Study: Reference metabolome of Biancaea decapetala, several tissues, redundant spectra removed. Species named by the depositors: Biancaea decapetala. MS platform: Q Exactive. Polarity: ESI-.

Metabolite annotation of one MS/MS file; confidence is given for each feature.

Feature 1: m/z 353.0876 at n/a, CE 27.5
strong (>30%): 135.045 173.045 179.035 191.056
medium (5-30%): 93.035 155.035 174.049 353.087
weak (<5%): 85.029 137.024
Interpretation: Putatively Cryptochlorogenic acid (C16H18O9, [M-H]-): O=C(C=Cc1ccc(O)c(O)c1)OC1C(O)CC(O)(C(=O)O)CC1O Stereochemistry is not determined.
Peak assignments: 85.029 = C4H5O2-; 93.035 = C6H5O-; 135.045 = C8H7O2- from *C=Cc1ccc(O)c(O)c1; 137.024 = C7H5O3-; 155.035 = C7H7O4-; 173.045 = C7H9O5- from *C1C(O)CC(O)(C(=O)O)CC1O; 179.035 = C9H7O4- caffeate; 191.056 = C7H11O6- quinate; 353.087 = C16H17O9- (precursor)

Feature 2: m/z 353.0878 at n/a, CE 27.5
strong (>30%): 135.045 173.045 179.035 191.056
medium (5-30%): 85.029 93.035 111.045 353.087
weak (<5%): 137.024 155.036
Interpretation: C16H18O9, seen as [M-H]-. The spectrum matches Cryptochlorogenic acid, O=C(C=Cc1ccc(O)c(O)c1)OC1C(O)CC(O)(C(=O)O)CC1O (MSI level 2).
Peak assignments: 85.029 = C4H5O2-; 93.035 = C6H5O-; 111.045 = C6H7O2-; 135.045 = C8H7O2- from *C=Cc1ccc(O)c(O)c1; 137.024 = C7H5O3-; 155.036 = C7H7O4-; 173.045 = C7H9O5- from *C1C(O)CC(O)(C(=O)O)CC1O; 179.035 = C9H7O4- caffeate; 191.056 = C7H11O6- quinate; 353.087 = C16H17O9- (precursor)

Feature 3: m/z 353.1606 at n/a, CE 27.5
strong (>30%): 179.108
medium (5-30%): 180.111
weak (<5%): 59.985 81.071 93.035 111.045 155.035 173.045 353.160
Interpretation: Ion formula probably C18H25O7-.
Peak assignments: 173.045 = C7H9O5-; 179.108 = C11H15O2-; 353.160 = C18H25O7- (precursor)

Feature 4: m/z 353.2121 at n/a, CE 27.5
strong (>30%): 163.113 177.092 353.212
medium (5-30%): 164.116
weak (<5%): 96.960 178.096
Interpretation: C23H29O3-; most likely C23H30O3 as [M-H]-. No structure assigned.
Chance of each structure for C23H30O3 [M-H]-: Cc1cc(Cc2cc(C)cc(C(C)(C)C=O)c2O)c(O)c(C(C)(C)C)c1 (in silico), p=0.10; Cc1cc(C(C)(C)C)cc(Cc2cc(C(C)(C)C)cc(C=O)c2O)c1O, p=0.09; Cc1cc(Cc2cc(C=O)cc(C(C)(C)C)c2O)c(O)c(C(C)(C)C)c1 (in silico), p=0.04; bis(3-tert-butyl-2-hydroxy-5-methylphenyl)methanone, Cc1cc(C(=O)c2cc(C)cc(C(C)(C)C)c2O)c(O)c(C(C)(C)C)c1, p=0.03; not listed, p=0.74
Peak assignments: 163.113 = C11H15O-; 177.092 = C11H13O2-; 353.212 = C23H29O3- (precursor)

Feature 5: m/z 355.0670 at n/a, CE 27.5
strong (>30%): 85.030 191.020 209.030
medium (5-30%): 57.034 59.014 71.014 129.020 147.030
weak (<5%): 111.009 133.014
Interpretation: C15H16O10, seen as [M-H]-. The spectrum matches Coumaroyl + C6H9O8, C(=CC(=O)OC(C(=O)O)C(O)C(O)C(O)C(=O)O)c1ccc(O)cc1 (MSI level 2).
Peak assignments: 59.014 = C2H3O2- acetate or sugar cross-ring ion; 71.014 = C3H3O2-; 85.030 = C4H5O2-; 111.009 = C5H3O3-; 147.030 = C5H7O5-; 191.020 = C6H7O7- from *C(C(=O)O)C(O)C(O)C(O)C(=O)O; 209.030 = C6H9O8- from *OC(C(=O)O)C(O)C(O)C(O)C(=O)O

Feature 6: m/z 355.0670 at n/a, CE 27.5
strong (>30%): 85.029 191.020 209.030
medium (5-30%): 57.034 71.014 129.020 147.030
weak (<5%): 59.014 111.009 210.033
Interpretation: Level 2: Coumaroyl + C6H9O8 | C15H16O10 | [M-H]- | O=C(C=Cc1ccc(O)cc1)OC(C(=O)O)C(O)C(O)C(O)C(=O)O No standard was run, so an isomer is possible.
Peak assignments: 59.014 = C2H3O2- acetate or sugar cross-ring ion; 71.014 = C3H3O2-; 85.029 = C4H5O2-; 111.009 = C5H3O3-; 147.030 = C5H7O5-; 191.020 = C6H7O7- from *C(C(=O)O)C(O)C(O)C(O)C(=O)O; 209.030 = C6H9O8- from *OC(C(=O)O)C(O)C(O)C(O)C(=O)O

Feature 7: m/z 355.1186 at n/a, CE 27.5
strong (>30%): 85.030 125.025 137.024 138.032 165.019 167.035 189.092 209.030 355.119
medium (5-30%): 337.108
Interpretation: C20H19O6-; most likely C20H20O6 as [M-H]-. No structure assigned.
Chance of each structure for C20H20O6 [M-H]-: CC1(C)C=Cc2cc(C3Oc4cc(O)cc(O)c4CC3O)cc(O)c2O1 (in silico), p=0.13; not listed, p=0.87
Peak assignments: 85.030 = C4H5O2-; 125.025 = C6H5O3-; 137.024 = C7H5O3-; 138.032 = C7H6O3-•; 165.019 = C8H5O4-; 167.035 = C8H7O4-; 189.092 = C12H13O2-; 337.108 = C20H17O5- loss of H2O; 355.119 = C20H19O6- (precursor)

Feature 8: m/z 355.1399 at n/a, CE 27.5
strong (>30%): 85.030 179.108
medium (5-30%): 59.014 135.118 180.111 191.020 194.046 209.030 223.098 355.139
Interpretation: C17H23O8-; most likely C17H24O8 as [M-H]-. No structure assigned.
Peak assignments: 59.014 = C2H3O2-; 85.030 = C4H5O2-; 135.118 = C10H15-; 179.108 = C11H15O2-; 191.020 = C6H7O7-; 209.030 = C6H9O8-; 223.098 = C12H15O4-; 355.139 = C17H23O8- (precursor)

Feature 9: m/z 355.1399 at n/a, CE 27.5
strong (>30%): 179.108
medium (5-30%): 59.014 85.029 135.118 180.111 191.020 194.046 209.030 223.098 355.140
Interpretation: C17H23O8-; most likely C17H24O8 as [M-H]-. No structure assigned.
Peak assignments: 59.014 = C2H3O2-; 85.029 = C4H5O2-; 135.118 = C10H15-; 179.108 = C11H15O2-; 191.020 = C6H7O7-; 209.030 = C6H9O8-; 223.098 = C12H15O4-; 355.140 = C17H23O8- (precursor)

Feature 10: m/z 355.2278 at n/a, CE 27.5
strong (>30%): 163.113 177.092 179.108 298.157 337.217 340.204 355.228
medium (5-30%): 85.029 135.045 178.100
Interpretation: C23H31O3-; most likely C23H32O3 as [M-H]-. No structure assigned.
Peak assignments: 85.029 = C4H5O2-; 135.045 = C8H7O2-; 163.113 = C11H15O-; 177.092 = C11H13O2-; 178.100 = C11H14O2-•; 179.108 = C11H15O2-; 298.157 = C19H22O3-•; 337.217 = C23H29O2- loss of H2O; 340.204 = C22H28O3-•; 355.228 = C23H31O3- (precursor)

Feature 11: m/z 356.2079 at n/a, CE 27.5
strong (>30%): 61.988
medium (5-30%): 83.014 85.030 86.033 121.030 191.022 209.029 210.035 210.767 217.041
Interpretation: The ion is C18H30NO6-.
Peak assignments: 83.014 = C4H3O2-; 85.030 = C4H5O2-; 121.030 = C7H5O2-

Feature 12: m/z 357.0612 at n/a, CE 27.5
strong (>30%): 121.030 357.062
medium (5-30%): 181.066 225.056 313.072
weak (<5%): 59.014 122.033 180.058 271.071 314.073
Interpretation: C18H13O8-; most likely C18H14O8 as [M-H]-. No structure assigned.
Chance of each structure for C18H14O8 [M-H]-: 4-[2-(4-carboxybenzoyl)oxyethoxycarbonyl]benzoic acid, O=C(O)c1ccc(C(=O)OCCOC(=O)c2ccc(C(=O)O)cc2)cc1, p=0.30; 3-[2-(3-carboxybenzoyl)oxyethoxycarbonyl]benzoic acid, O=C(O)c1cccc(C(=O)OCCOC(=O)c2cccc(C(=O)O)c2)c1, p=0.05; not listed, p=0.65
Peak assignments: 121.030 = C7H5O2-; 181.066 = C13H9O-; 225.056 = C14H9O3-; 313.072 = C17H13O6- loss of CO2; 357.062 = C18H13O8- (precursor)

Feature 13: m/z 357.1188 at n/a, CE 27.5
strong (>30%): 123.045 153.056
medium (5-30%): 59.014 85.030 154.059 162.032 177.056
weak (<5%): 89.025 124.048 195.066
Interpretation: C16H21O9-; most likely C16H22O9 as [M-H]-. No structure assigned.
Peak assignments: 59.014 = C2H3O2-; 85.030 = C4H5O2-; 123.045 = C7H7O2-; 153.056 = C8H9O3-; 177.056 = C10H9O3-; 195.066 = C10H11O4-

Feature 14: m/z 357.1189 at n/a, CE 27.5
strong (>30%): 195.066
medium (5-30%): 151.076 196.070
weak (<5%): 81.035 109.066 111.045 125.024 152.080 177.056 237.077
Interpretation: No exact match. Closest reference: Phloracetophenone 4'-O-glucoside, CC(=O)c1c(O)cc(OC2OC(CO)C(O)C(O)C2O)cc1O ([M-H]- 329.0878), shifted by +28.0313 (+C2H4). Likely C16H22O9, observed as [M-H]-. Treat the relationship as a lead only.
Peak assignments: 81.035 = C5H5O-; 109.066 = C7H9O-; 111.045 = C6H7O2-; 125.024 = C6H5O3-; 151.076 = C9H11O2-; 177.056 = C10H9O3-; 195.066 = C10H11O4-; 237.077 = C12H13O5-

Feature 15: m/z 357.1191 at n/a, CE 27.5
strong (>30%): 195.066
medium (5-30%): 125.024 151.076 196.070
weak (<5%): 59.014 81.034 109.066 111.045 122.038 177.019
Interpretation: C16H21O9-; most likely C16H22O9 as [M-H]-. No structure assigned.
Peak assignments: 81.034 = C5H5O-; 111.045 = C6H7O2-; 125.024 = C6H5O3-; 151.076 = C9H11O2-; 195.066 = C10H11O4-

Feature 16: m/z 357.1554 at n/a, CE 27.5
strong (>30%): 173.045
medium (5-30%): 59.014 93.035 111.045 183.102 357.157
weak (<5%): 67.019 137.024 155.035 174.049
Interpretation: The ion is C17H25O8-.
Peak assignments: 59.014 = C2H3O2-; 67.019 = C4H3O-; 93.035 = C6H5O-; 111.045 = C6H7O2-; 137.024 = C7H5O3-; 155.035 = C7H7O4-; 173.045 = C7H9O5-; 183.102 = C10H15O3-; 357.157 = C17H25O8- (precursor)

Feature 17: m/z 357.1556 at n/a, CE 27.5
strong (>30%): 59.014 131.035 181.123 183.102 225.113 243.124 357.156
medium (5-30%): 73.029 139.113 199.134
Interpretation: The ion is C17H25O8-.
Peak assignments: 59.014 = C2H3O2-; 73.029 = C3H5O2-; 131.035 = C5H7O4-; 139.113 = C9H15O-; 181.123 = C11H17O2-; 183.102 = C10H15O3-; 199.134 = C11H19O3-; 225.113 = C12H17O4-; 243.124 = C12H19O5-; 357.156 = C17H25O8- (precursor)

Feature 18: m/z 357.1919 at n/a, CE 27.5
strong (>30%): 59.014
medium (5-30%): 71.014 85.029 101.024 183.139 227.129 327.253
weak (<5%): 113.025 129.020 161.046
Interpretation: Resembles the [M+CH3COO]- spectrum of 2-[(2E)-4-ethenyl-2,5-dimethylhexa-2,5-dienoxy]-6-(hydroxymethyl)oxane-3,4,5-triol (C=CC(C=C(C)COC1OC(CO)C(O)C(O)C1O)C(=C)C, m/z 373.1868); the precursor differs by -O. So [M+CH3COO]- of C16H26O5. Suggests one oxygen fewer (a deoxy form). The link is tentative.
Peak assignments: 59.014 = C2H3O2-; 71.014 = C3H3O2-; 85.029 = C4H5O2-; 101.024 = C4H5O3-; 113.025 = C5H5O3-

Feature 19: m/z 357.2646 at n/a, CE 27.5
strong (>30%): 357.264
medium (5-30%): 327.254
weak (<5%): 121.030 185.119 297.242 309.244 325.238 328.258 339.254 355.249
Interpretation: C20H37O5-; most likely C20H38O5 as [M-H]-. No structure assigned.
Peak assignments: 121.030 = C7H5O2-; 185.119 = C10H17O3-; 309.244 = C19H33O3- loss of CH4O2; 325.238 = C19H33O4- loss of CH4O; 327.254 = C19H35O4- loss of CH2O; 339.254 = C20H35O4- loss of H2O; 357.264 = C20H37O5- (precursor)

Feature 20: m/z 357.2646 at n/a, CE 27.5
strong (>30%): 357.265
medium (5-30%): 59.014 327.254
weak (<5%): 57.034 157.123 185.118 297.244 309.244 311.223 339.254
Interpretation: The ion is C20H37O5-.
Peak assignments: 57.034 = C3H5O-; 59.014 = C2H3O2-; 157.123 = C9H17O2-; 185.118 = C10H17O3-; 297.244 = C18H33O3- loss of C2H4O2; 309.244 = C19H33O3- loss of CH4O2; 311.223 = C18H31O4- loss of C2H6O; 327.254 = C19H35O4- loss of CH2O; 339.254 = C20H35O4- loss of H2O; 357.265 = C20H37O5- (precursor)

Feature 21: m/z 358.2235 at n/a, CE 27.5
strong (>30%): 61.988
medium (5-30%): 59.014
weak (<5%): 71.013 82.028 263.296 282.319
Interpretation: The ion is C18H32NO6-.
Peak assignments: 59.014 = C2H3O2-

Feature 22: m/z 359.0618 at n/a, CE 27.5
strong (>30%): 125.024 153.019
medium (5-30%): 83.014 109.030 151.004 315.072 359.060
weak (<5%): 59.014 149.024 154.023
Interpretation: C14H15O11-; most likely C14H16O11 as [M-H]-. No structure assigned.
Chance of each structure for C14H16O11 [M-H]-: O=C(O)C(=O)c1c(O)cc(OC2OC(CO)C(O)C(O)C2O)cc1O (in silico), p=0.09; O=C(O)C(=O)c1c(O)cc(O)cc1OC1OC(CO)C(O)C(O)C1O (in silico), p=0.04; not listed, p=0.87
Peak assignments: 83.014 = C4H3O2-; 109.030 = C6H5O2-; 125.024 = C6H5O3-; 149.024 = C8H5O3-; 153.019 = C7H5O4-; 315.072 = C13H15O9- loss of CO2; 359.060 = C14H15O11- (precursor)

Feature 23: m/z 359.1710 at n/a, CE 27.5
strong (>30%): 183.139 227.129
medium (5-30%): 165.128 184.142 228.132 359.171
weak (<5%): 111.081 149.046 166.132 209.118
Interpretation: The ion is C17H27O8-.
Peak assignments: 165.128 = C11H17O-; 183.139 = C11H19O2-; 227.129 = C12H19O4-; 359.171 = C17H27O8- (precursor)

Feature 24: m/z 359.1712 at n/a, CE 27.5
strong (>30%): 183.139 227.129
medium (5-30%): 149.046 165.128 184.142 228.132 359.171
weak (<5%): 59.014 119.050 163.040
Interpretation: The ion is C17H27O8-.
Peak assignments: 149.046 = C5H9O5-; 165.128 = C11H17O-; 183.139 = C11H19O2-; 227.129 = C12H19O4-; 359.171 = C17H27O8- (precursor)

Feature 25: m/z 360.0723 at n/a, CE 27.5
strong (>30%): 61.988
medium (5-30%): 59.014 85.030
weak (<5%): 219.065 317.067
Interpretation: Precursor ion composition C17H14NO8-; no structure assigned.
Peak assignments: 59.014 = C2H3O2-; 85.030 = C4H5O2-

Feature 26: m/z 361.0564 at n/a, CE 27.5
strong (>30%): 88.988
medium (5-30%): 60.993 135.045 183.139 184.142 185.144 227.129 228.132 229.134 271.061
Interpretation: The ion is C17H13O9-.
Peak assignments: 60.993 = CHO3-; 88.988 = C2HO4-; 135.045 = C8H7O2-; 271.061 = C15H11O5- loss of C2H2O4

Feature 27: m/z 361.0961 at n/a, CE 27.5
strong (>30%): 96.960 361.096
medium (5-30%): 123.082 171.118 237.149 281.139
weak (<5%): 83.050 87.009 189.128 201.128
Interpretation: The ion is C15H21O8S-.
Peak assignments: 83.050 = C5H7O-; 87.009 = C3H3O3-; 96.960 = HO4S-; 123.082 = C8H11O-; 171.118 = C13H15-; 189.128 = C13H17O-; 237.149 = C14H21O3-; 281.139 = C15H21O5- loss of SO3; 361.096 = C15H21O8S- (precursor)

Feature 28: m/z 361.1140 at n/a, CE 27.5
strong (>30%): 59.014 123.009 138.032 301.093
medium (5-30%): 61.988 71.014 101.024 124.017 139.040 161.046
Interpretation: The ion is C15H21O10-.
Peak assignments: 59.014 = C2H3O2-; 71.014 = C3H3O2-; 101.024 = C4H5O3-; 124.017 = C6H4O3-•; 138.032 = C7H6O3-•; 139.040 = C7H7O3-; 161.046 = C6H9O5-; 301.093 = C13H17O8- loss of C2H4O2

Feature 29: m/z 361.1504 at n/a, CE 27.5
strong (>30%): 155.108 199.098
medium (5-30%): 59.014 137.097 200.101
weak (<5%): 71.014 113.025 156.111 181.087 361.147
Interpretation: C16H25O9-; most likely C16H26O9 as [M-H]-. No structure assigned.
Chance of each structure for C16H26O9 [M-H]-: CC(=CCCC(C)CC(=O)O)C(=O)OC1OC(CO)C(O)C(O)C1O (in silico), p=0.07; CC(CC=CCC(C)C(=O)OC1OC(CO)C(O)C(O)C1O)C(=O)O (in silico), p=0.03; not listed, p=0.90
Peak assignments: 59.014 = C2H3O2-; 137.097 = C9H13O-; 155.108 = C9H15O2-; 199.098 = C10H15O4-; 361.147 = C16H25O9- (precursor)

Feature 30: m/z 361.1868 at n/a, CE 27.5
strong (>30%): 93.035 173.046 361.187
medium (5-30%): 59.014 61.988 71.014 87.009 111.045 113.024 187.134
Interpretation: The ion is C17H29O8-.
Peak assignments: 59.014 = C2H3O2-; 71.014 = C3H3O2-; 87.009 = C3H3O3-; 93.035 = C6H5O-; 111.045 = C6H7O2-; 113.024 = C5H5O3-; 173.046 = C7H9O5-; 187.134 = C10H19O3-; 361.187 = C17H29O8- (precursor)

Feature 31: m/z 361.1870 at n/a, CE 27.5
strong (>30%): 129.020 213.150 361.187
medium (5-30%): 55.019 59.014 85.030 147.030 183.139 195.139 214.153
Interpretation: The ion is C17H29O8-.
Peak assignments: 55.019 = C3H3O-; 59.014 = C2H3O2-; 85.030 = C4H5O2-; 129.020 = C5H5O4-; 147.030 = C5H7O5-; 183.139 = C11H19O2-; 195.139 = C12H19O2-; 213.150 = C12H21O3-; 361.187 = C17H29O8- (precursor)

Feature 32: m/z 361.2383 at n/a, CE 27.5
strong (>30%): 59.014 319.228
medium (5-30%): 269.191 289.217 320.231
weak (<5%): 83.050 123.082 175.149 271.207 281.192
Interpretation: C22H33O4-; most likely C22H34O4 as [M-H]-. No structure assigned. Class: Prenol lipids.
Chance of each structure for C22H34O4 [M-H]-: Linearol, C=C1CC23CC1CCC2C1(C)CCC(O)C(C)(COC(C)=O)C1CC3O, p=0.17; C=CC1(O)CCC2C(CC(O)C3C(C)(COC(C)=O)CCCC23C)C1=C, p=0.04; not listed, p=0.79
Peak assignments: 59.014 = C2H3O2-; 123.082 = C8H11O-; 269.191 = C19H25O- loss of C3H8O3; 289.217 = C19H29O2- loss of C3H4O2; 319.228 = C20H31O3- loss of C2H2O

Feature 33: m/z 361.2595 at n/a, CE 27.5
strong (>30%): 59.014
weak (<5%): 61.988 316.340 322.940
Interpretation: The ion is C19H37O6-.
Peak assignments: 59.014 = C2H3O2-

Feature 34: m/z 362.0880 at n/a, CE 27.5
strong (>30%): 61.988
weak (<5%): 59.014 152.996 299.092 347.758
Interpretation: Level 4: C17H16NO8-.

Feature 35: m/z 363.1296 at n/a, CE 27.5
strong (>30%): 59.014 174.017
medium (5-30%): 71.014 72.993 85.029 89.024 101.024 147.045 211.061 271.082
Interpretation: C15H23O10-; most likely C15H24O10 as [M-H]-. No structure assigned.
Peak assignments: 59.014 = C2H3O2-; 71.014 = C3H3O2-; 72.993 = C2HO3-; 85.029 = C4H5O2-; 89.024 = C3H5O3-; 101.024 = C4H5O3-; 147.045 = C9H7O2-; 174.017 = C6H6O6-•; 211.061 = C10H11O5-; 271.082 = C12H15O7- loss of C3H8O3

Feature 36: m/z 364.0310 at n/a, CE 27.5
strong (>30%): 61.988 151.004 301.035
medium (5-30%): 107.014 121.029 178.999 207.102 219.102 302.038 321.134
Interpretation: Precursor ion composition C15H10NO10-; no structure assigned.
Peak assignments: 121.029 = C7H5O2-

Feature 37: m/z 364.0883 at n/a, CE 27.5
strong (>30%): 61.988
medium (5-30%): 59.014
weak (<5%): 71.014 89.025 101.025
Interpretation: Precursor ion composition C13H18NO11-; no structure assigned.
Peak assignments: 59.014 = C2H3O2-

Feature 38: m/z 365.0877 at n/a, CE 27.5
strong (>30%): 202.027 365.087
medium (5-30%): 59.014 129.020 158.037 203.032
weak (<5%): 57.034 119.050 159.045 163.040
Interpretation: Tentative: 1-hydroxy-4-[(2S,3R,4S,5S,6R)-3,4,5-trihydroxy-6-(hydroxymethyl)oxan-2-yl]oxynaphthalene-2-carboxylic acid (C17H18O9, [M-H]-), O=C(O)c1cc(OC2OC(CO)C(O)C(O)C2O)c2ccccc2c1O, or a close isomer.
Peak assignments: 158.037 = C10H6O2-•; 159.045 = C10H7O2-; 202.027 = C11H6O4-•; 365.087 = C17H17O9- (precursor)
